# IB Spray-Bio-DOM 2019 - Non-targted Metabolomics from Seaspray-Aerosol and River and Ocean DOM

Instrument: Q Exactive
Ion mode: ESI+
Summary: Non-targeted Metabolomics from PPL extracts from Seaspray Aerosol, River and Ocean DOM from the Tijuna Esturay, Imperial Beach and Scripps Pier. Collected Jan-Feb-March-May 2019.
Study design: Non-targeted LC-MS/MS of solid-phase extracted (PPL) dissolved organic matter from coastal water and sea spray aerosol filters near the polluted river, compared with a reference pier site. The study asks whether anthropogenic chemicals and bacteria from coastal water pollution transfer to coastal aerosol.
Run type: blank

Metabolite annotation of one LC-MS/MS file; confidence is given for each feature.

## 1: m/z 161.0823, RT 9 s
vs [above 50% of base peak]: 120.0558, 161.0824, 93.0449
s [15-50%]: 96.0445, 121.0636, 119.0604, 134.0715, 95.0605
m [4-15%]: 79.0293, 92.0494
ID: Ion formula C8H9N4+; adduct and structure open. Estimated probability 0.97.
Peaks:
  79.0293 C4H3N2+ loss of C4H6N2
  92.0494 C6H6N+ loss of C2H3N3
  93.0449 C5H5N2+ loss of C3H4N2
  95.0605 C5H7N2+ loss of C3H2N2
  119.0604 C7H7N2+ loss of CH2N2
  120.0558 C6H6N3+ loss of C2H3N
  121.0636 C6H7N3+•
  134.0715 C7H8N3+ loss of HCN
  161.0824 C8H9N4+ precursor

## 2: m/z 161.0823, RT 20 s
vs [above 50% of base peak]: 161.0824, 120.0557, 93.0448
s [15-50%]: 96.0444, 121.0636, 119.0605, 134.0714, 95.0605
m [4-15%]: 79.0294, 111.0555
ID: Ion formula C8H9N4+; adduct and structure open. Estimated probability 1.00.
Peaks:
  79.0294 C4H3N2+ loss of C4H6N2
  93.0448 C5H5N2+ loss of C3H4N2
  95.0605 C5H7N2+ loss of C3H2N2
  119.0605 C7H7N2+ loss of CH2N2
  120.0557 C6H6N3+ loss of C2H3N
  121.0636 C6H7N3+•
  134.0714 C7H8N3+ loss of HCN
  161.0824 C8H9N4+ precursor

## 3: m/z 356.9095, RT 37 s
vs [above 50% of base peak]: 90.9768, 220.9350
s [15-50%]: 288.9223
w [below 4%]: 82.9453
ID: No annotation.

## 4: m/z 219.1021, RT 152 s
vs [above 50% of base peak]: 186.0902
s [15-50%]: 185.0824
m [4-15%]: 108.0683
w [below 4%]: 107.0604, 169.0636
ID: Unknown.

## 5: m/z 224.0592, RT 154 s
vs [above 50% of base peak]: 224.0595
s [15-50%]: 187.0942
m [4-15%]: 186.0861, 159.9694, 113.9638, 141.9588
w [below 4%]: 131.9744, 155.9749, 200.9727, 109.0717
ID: No confident match or formula.

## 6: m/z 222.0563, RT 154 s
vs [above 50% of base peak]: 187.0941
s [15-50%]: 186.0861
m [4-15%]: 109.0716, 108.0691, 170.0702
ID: Not annotated.

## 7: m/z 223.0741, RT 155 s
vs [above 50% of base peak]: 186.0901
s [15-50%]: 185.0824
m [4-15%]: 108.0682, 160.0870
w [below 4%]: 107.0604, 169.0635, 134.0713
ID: No confident match or formula.

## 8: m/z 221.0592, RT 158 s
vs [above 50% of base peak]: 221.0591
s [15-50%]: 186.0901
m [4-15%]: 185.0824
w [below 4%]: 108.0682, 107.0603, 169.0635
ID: Ion C10H10ClN4+, likely [M+H]+ of C10H9ClN4; structure open. Estimated probability 0.98.
Ranked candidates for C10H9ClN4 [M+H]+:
  15% 4-N-(6-chloropyridazin-3-yl)benzene-1,4-diamine, Nc1ccc(Nc2ccc(Cl)nn2)cc1
  4% 4-N-(5-chloropyrimidin-2-yl)benzene-1,4-diamine, Nc1ccc(Nc2ncc(Cl)cn2)cc1
  3% Nc1ccc(Nc2nccc(Cl)n2)cc1 (in silico)
  78% none of these
Peaks:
  108.0682 C6H8N2+•
  185.0824 C10H9N4+ loss of HCl
  186.0901 C10H10N4+•
  221.0591 C10H10ClN4+ precursor

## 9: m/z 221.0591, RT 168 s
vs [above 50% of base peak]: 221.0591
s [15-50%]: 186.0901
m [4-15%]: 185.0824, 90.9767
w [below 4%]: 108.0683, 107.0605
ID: Ion C10H10ClN4+, likely [M+H]+ of C10H9ClN4; structure open. Estimated probability 0.98.
Ranked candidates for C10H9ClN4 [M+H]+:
  15% 4-N-(6-chloropyridazin-3-yl)benzene-1,4-diamine, Nc1ccc(Nc2ccc(Cl)nn2)cc1
  4% 4-N-(5-chloropyrimidin-2-yl)benzene-1,4-diamine, Nc1ccc(Nc2ncc(Cl)cn2)cc1
  3% Nc1ccc(Nc2nccc(Cl)n2)cc1 (in silico)
  78% none of these
Peaks:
  185.0824 C10H9N4+ loss of HCl
  186.0901 C10H10N4+•
  221.0591 C10H10ClN4+ precursor

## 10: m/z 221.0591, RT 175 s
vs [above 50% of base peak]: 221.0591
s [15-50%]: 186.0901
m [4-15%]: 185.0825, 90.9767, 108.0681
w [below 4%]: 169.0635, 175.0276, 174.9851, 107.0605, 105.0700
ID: Ion C10H10ClN4+, likely [M+H]+ of C10H9ClN4; structure open. Estimated probability 0.95.
Ranked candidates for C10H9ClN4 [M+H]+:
  14% 4-N-(6-chloropyridazin-3-yl)benzene-1,4-diamine, Nc1ccc(Nc2ccc(Cl)nn2)cc1
  4% 4-N-(5-chloropyrimidin-2-yl)benzene-1,4-diamine, Nc1ccc(Nc2ncc(Cl)cn2)cc1
  3% Nc1ccc(Nc2nccc(Cl)n2)cc1 (in silico)
  79% none of these
Peaks:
  108.0681 C6H8N2+•
  185.0825 C10H9N4+ loss of HCl
  186.0901 C10H10N4+•
  221.0591 C10H10ClN4+ precursor

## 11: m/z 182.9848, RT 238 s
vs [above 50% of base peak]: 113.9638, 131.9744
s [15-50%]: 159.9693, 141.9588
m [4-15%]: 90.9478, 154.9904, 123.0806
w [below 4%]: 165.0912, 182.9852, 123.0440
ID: Unknown.

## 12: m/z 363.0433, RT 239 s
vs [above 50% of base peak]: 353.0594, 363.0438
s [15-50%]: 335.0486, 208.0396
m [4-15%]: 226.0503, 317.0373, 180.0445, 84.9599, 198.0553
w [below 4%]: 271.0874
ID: Not annotated.
